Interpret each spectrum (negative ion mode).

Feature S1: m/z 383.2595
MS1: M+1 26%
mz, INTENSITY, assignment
163.1129, 1, C11H15O-
207.1387, 1, C13H19O2- loss of C12H16O
337.2195, 1, 
383.2595, 100, C25H35O3- precursor
ID: Ion formula C25H35O3-; adduct and structure open. Estimated probability 0.99. Eluted at 2188 s. Energy setting: 21.5.

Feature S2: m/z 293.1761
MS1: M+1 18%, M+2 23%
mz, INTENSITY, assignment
71.0124, 8, 
112.9840, 12, 
166.8901, 6, 
220.1465, 9, 
221.1544, 65, C14H21O2- loss of C3H4O2
236.1052, 100, C13H16O4-•
249.1853, 2, 
260.8779, 61, 
261.1774, 2, 
293.1766, 49, C17H25O4- precursor
ID: Likely formula C17H26O4 ([M-H]-, ion C17H25O4-). Estimated probability 0.98. Eluted at 2201 s. Energy setting: 21.5.
Possible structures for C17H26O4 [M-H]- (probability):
CC(C)(C)C1=CC(O)(CCC(=O)O)C=C(C(C)(C)C)C1=O 37%
CCOC(=O)C1=CC(O)(C(C)(C)C)C(=O)C(C(C)(C)C)=C1 4%
(3,5-ditert-butyl-4-hydroxyphenyl) 3-hydroxypropanoate, CC(C)(C)c1cc(OC(=O)CCO)cc(C(C)(C)C)c1O 4%
none of these 55%

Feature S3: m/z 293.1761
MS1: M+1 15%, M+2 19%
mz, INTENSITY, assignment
71.0122, 7, 
112.9841, 14, 
166.8898, 11, 
199.9248, 3, 
220.1465, 7, 
221.1544, 66, C14H21O2- loss of C3H4O2
236.1052, 100, C13H16O4-•
260.8776, 65, 
277.7985, 3, 
293.1767, 48, C17H25O4- precursor
ID: Likely formula C17H26O4 ([M-H]-, ion C17H25O4-). Estimated probability 0.97. Eluted at 2212 s. Energy setting: 21.5.
Possible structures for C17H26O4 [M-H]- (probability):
CC(C)(C)C1=CC(O)(CCC(=O)O)C=C(C(C)(C)C)C1=O 36%
CCOC(=O)C1=CC(O)(C(C)(C)C)C(=O)C(C(C)(C)C)=C1 4%
(3,5-ditert-butyl-4-hydroxyphenyl) 3-hydroxypropanoate, CC(C)(C)c1cc(OC(=O)CCO)cc(C(C)(C)C)c1O 4%
none of these 56%

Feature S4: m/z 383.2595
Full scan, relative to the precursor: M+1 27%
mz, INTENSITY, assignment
112.9843, 1, 
163.1122, 2, C11H15O-
207.1388, 1, C13H19O2- loss of C12H16O
383.2594, 100, C25H35O3- precursor
ID: Ion formula C25H35O3-; adduct and structure open. Estimated probability 1.00. Eluted at 2222 s. Energy setting: 21.5.

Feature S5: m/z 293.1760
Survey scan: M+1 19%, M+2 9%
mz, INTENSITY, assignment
71.0122, 7, 
112.9844, 12, 
113.0737, 2, 
166.8901, 6, 
200.8513, 3, 
220.1464, 11, C14H20O2-•
221.1543, 66, C14H21O2- loss of C3H4O2
236.1050, 100, C13H16O4-•
260.8780, 66, 
293.1764, 46, C17H25O4- precursor
ID: Likely formula C17H26O4 ([M-H]-, ion C17H25O4-). Estimated probability 0.98. Eluted at 2224 s. Energy setting: 21.5.
Possible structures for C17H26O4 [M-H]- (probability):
CC(C)(C)C1=CC(O)(CCC(=O)O)C=C(C(C)(C)C)C1=O 36%
CCOC(=O)C1=CC(O)(C(C)(C)C)C(=O)C(C(C)(C)C)=C1 4%
(3,5-ditert-butyl-4-hydroxyphenyl) 3-hydroxypropanoate, CC(C)(C)c1cc(OC(=O)CCO)cc(C(C)(C)C)c1O 4%
none of these 56%

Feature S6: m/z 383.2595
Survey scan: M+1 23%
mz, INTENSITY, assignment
112.9843, 1, 
163.1128, 1, C11H15O-
207.1384, 1, C13H19O2- loss of C12H16O
337.2170, 1, C23H29O2- loss of C2H6O
373.4306, 1, 
383.2594, 100, C25H35O3- precursor
ID: Ion formula C25H35O3-; adduct and structure open. Estimated probability 0.99. Eluted at 2233 s. Energy setting: 21.5.

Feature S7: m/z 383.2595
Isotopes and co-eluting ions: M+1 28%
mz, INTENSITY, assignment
112.9841, 1, 
163.1122, 2, C11H15O-
207.1384, 1, C13H19O2- loss of C12H16O
337.2181, 1, C23H29O2- loss of C2H6O
383.2594, 100, C25H35O3- precursor
ID: Ion formula C25H35O3-; adduct and structure open. Likely class: Benzene and substituted derivatives. Estimated probability 0.99. Eluted at 2245 s. Energy setting: 21.5.

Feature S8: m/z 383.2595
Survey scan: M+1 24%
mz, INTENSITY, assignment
112.9840, 1, 
163.1128, 1, C11H15O-
207.1383, 1, C13H19O2- loss of C12H16O
337.2191, 1, 
383.2594, 100, C25H35O3- precursor
ID: Ion formula C25H35O3-; adduct and structure open. Likely class: Benzene and substituted derivatives. Estimated probability 0.99. Eluted at 2279 s. Energy setting: 21.5.

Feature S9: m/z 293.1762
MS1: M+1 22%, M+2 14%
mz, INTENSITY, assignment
71.0124, 5, 
112.9842, 14, 
128.0822, 2, 
166.8901, 8, 
220.1460, 10, 
221.1544, 75, C14H21O2- loss of C3H4O2
236.1053, 100, C13H16O4-•
249.1849, 3, 
260.8781, 65, 
293.1761, 47, C17H25O4- precursor
ID: Likely formula C17H26O4 ([M-H]-, ion C17H25O4-). Estimated probability 0.98. Eluted at 2281 s. Energy setting: 21.5.
Possible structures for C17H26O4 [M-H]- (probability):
CC(C)(C)C1=CC(O)(CCC(=O)O)C=C(C(C)(C)C)C1=O 36%
CCOC(=O)C1=CC(O)(C(C)(C)C)C(=O)C(C(C)(C)C)=C1 4%
(3,5-ditert-butyl-4-hydroxyphenyl) 3-hydroxypropanoate, CC(C)(C)c1cc(OC(=O)CCO)cc(C(C)(C)C)c1O 4%
none of these 56%

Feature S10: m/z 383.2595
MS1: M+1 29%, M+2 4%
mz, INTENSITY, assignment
163.1125, 1, C11H15O-
207.1385, 1, C13H19O2- loss of C12H16O
337.2163, 1, C23H29O2- loss of C2H6O
337.2534, 1, C24H33O- loss of CH2O2
383.2594, 100, C25H35O3- precursor
ID: Ion formula C25H35O3-; adduct and structure open. Estimated probability 0.98. Eluted at 2302 s. Energy setting: 21.5.

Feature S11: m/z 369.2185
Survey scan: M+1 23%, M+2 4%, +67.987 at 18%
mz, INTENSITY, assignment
115.0844, 6, 
232.9317, 6, 
233.1661, 60, C14H21N2O- loss of C8H8O2
242.0343, 6, 
295.1816, 100, C19H23N2O- loss of C3H6O2
ID: Ion formula probably C22H29N2O3-. Estimated probability 0.68. Eluted at 2303 s. Energy setting: 21.5.

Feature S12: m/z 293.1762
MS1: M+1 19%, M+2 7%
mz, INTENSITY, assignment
51.9113, 3, 
71.0124, 6, 
89.0237, 3, 
112.9845, 5, 
157.0106, 7, 
220.1473, 6, 
221.1541, 50, C14H21O2- loss of C3H4O2
236.1052, 100, C13H16O4-•
293.1766, 43, C17H25O4- precursor
ID: Likely formula C17H26O4 ([M-H]-, ion C17H25O4-). Estimated probability 0.99. Eluted at 2304 s. Energy setting: 21.5.
Possible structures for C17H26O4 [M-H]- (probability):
CC(C)(C)C1=CC(O)(CCC(=O)O)C=C(C(C)(C)C)C1=O 37%
CCOC(=O)C1=CC(O)(C(C)(C)C)C(=O)C(C(C)(C)C)=C1 4%
(3,5-ditert-butyl-4-hydroxyphenyl) 3-hydroxypropanoate, CC(C)(C)c1cc(OC(=O)CCO)cc(C(C)(C)C)c1O 4%
none of these 55%

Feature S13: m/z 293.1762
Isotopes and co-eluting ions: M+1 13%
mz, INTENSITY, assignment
71.0123, 9, 
200.8574, 7, 
220.1462, 7, 
221.1544, 57, C14H21O2- loss of C3H4O2
236.1052, 100, C13H16O4-•
260.8774, 12, 
266.9047, 3, 
293.1758, 40, C17H25O4- precursor
ID: Likely formula C17H26O4 ([M-H]-, ion C17H25O4-). Estimated probability 0.99. Eluted at 2316 s. Energy setting: 21.5.
Possible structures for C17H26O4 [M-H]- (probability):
CC(C)(C)C1=CC(O)(CCC(=O)O)C=C(C(C)(C)C)C1=O 37%
CCOC(=O)C1=CC(O)(C(C)(C)C)C(=O)C(C(C)(C)C)=C1 4%
(3,5-ditert-butyl-4-hydroxyphenyl) 3-hydroxypropanoate, CC(C)(C)c1cc(OC(=O)CCO)cc(C(C)(C)C)c1O 4%
none of these 55%

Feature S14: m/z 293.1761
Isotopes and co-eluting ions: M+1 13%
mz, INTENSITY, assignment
59.9024, 4, 
71.0122, 6, 
186.1936, 5, 
200.8581, 15, 
221.1541, 62, C14H21O2- loss of C3H4O2
236.1050, 100, C13H16O4-•
236.1263, 10, 
293.1760, 43, C17H25O4- precursor
ID: Likely formula C17H26O4 ([M-H]-, ion C17H25O4-). Estimated probability 0.97. Eluted at 2339 s. Energy setting: 21.5.
Possible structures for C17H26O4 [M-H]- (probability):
CC(C)(C)C1=CC(O)(CCC(=O)O)C=C(C(C)(C)C)C1=O 36%
CCOC(=O)C1=CC(O)(C(C)(C)C)C(=O)C(C(C)(C)C)=C1 4%
(3,5-ditert-butyl-4-hydroxyphenyl) 3-hydroxypropanoate, CC(C)(C)c1cc(OC(=O)CCO)cc(C(C)(C)C)c1O 4%
none of these 56%

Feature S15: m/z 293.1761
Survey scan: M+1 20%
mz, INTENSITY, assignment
66.9784, 7, 
70.0099, 62, 
71.0122, 7, 
122.9371, 6, 
200.8576, 13, 
220.1472, 8, 
221.1543, 58, C14H21O2- loss of C3H4O2
236.1051, 100, C13H16O4-•
260.8773, 8, 
293.1754, 39, C17H25O4- precursor
ID: Likely formula C17H26O4 ([M-H]-, ion C17H25O4-). Estimated probability 0.96. Eluted at 2364 s. Energy setting: 21.5.

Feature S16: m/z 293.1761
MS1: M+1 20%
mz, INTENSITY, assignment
70.0083, 48, 
70.0124, 13, 
75.9224, 6, 
93.1166, 6, 
200.8580, 13, 
220.1462, 7, 
221.1539, 62, C14H21O2- loss of C3H4O2
236.1050, 100, C13H16O4-•
285.8061, 6, 
293.1764, 48, C17H25O4- precursor
ID: Likely formula C17H26O4 ([M-H]-, ion C17H25O4-). Estimated probability 0.97. Eluted at 2375 s. Energy setting: 21.5.

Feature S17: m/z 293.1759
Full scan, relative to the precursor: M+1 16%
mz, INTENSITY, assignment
71.0125, 7, 
77.9061, 6, 
200.8588, 14, 
220.1463, 10, C14H20O2-•
221.1543, 57, C14H21O2- loss of C3H4O2
236.1051, 100, C13H16O4-•
293.1764, 47, C17H25O4- precursor
ID: Likely formula C17H26O4 ([M-H]-, ion C17H25O4-). Estimated probability 0.99. Eluted at 2388 s. Energy setting: 21.5.
Possible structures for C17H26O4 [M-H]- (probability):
CC(C)(C)C1=CC(O)(CCC(=O)O)C=C(C(C)(C)C)C1=O 37%
CCOC(=O)C1=CC(O)(C(C)(C)C)C(=O)C(C(C)(C)C)=C1 4%
(3,5-ditert-butyl-4-hydroxyphenyl) 3-hydroxypropanoate, CC(C)(C)c1cc(OC(=O)CCO)cc(C(C)(C)C)c1O 4%
none of these 55%

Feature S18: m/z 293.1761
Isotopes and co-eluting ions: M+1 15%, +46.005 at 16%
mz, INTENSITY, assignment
71.0121, 12, 
75.9683, 8, 
142.0496, 7, 
200.8580, 17, 
220.1463, 8, 
221.1545, 65, C14H21O2- loss of C3H4O2
236.1051, 100, C13H16O4-•
293.1762, 47, C17H25O4- precursor
ID: Likely formula C17H26O4 ([M-H]-, ion C17H25O4-). Estimated probability 0.98. Eluted at 2399 s. Energy setting: 21.5.
Possible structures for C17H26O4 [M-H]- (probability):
CC(C)(C)C1=CC(O)(CCC(=O)O)C=C(C(C)(C)C)C1=O 36%
CCOC(=O)C1=CC(O)(C(C)(C)C)C(=O)C(C(C)(C)C)=C1 4%
(3,5-ditert-butyl-4-hydroxyphenyl) 3-hydroxypropanoate, CC(C)(C)c1cc(OC(=O)CCO)cc(C(C)(C)C)c1O 4%
none of these 56%

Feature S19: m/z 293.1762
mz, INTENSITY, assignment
116.0665, 7, 
200.8580, 31, 
220.1456, 9, 
221.1541, 80, C14H21O2- loss of C3H4O2
236.1049, 100, C13H16O4-•
293.1775, 47, C17H25O4- precursor
ID: Likely formula C17H26O4 ([M-H]-, ion C17H25O4-). Estimated probability 0.97. Eluted at 2412 s. Energy setting: 21.5.
Possible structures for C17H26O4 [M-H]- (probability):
CC(C)(C)C1=CC(O)(CCC(=O)O)C=C(C(C)(C)C)C1=O 36%
CCOC(=O)C1=CC(O)(C(C)(C)C)C(=O)C(C(C)(C)C)=C1 4%
(3,5-ditert-butyl-4-hydroxyphenyl) 3-hydroxypropanoate, CC(C)(C)c1cc(OC(=O)CCO)cc(C(C)(C)C)c1O 4%
none of these 56%

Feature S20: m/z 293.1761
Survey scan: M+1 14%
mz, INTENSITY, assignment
71.0121, 14, 
196.9584, 8, 
200.8582, 27, 
221.1545, 70, C14H21O2- loss of C3H4O2
236.1050, 100, C13H16O4-•
293.1765, 61, C17H25O4- precursor
ID: Ion formula C17H25O4-; adduct and structure open. Estimated probability 0.99. Eluted at 2436 s. Energy setting: 21.5.

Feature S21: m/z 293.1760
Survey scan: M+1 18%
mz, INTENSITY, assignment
51.9206, 8, 
52.9973, 10, 
71.0123, 13, 
200.8579, 17, 
220.1465, 13, C14H20O2-•
221.1539, 81, C14H21O2- loss of C3H4O2
236.1054, 100, C13H16O4-•
293.1765, 62, C17H25O4- precursor
ID: Likely formula C17H26O4 ([M-H]-, ion C17H25O4-). Estimated probability 0.98. Eluted at 2447 s. Energy setting: 21.5.
Possible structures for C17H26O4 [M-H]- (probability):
CC(C)(C)C1=CC(O)(CCC(=O)O)C=C(C(C)(C)C)C1=O 36%
CCOC(=O)C1=CC(O)(C(C)(C)C)C(=O)C(C(C)(C)C)=C1 4%
(3,5-ditert-butyl-4-hydroxyphenyl) 3-hydroxypropanoate, CC(C)(C)c1cc(OC(=O)CCO)cc(C(C)(C)C)c1O 4%
none of these 56%

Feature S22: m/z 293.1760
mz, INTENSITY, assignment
71.0124, 7, 
110.0391, 6, 
123.8382, 7, 
200.8576, 10, 
221.1537, 73, C14H21O2- loss of C3H4O2
236.1050, 100, C13H16O4-•
293.1765, 49, C17H25O4- precursor
ID: Likely formula C17H26O4 ([M-H]-, ion C17H25O4-). Estimated probability 0.98. Eluted at 2458 s. Energy setting: 21.5.
Possible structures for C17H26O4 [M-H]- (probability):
CC(C)(C)C1=CC(O)(CCC(=O)O)C=C(C(C)(C)C)C1=O 36%
CCOC(=O)C1=CC(O)(C(C)(C)C)C(=O)C(C(C)(C)C)=C1 4%
(3,5-ditert-butyl-4-hydroxyphenyl) 3-hydroxypropanoate, CC(C)(C)c1cc(OC(=O)CCO)cc(C(C)(C)C)c1O 4%
none of these 56%

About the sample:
Organism or sample type: Solanum lycopersicum
Mass spectrometer: Thermo Q Exactive Plus Orbitrap
Material: roots
Treatment: control (no waterlogging)
Strain: Moneymaker
Method: C30 reversed phase, negative mode
Extract: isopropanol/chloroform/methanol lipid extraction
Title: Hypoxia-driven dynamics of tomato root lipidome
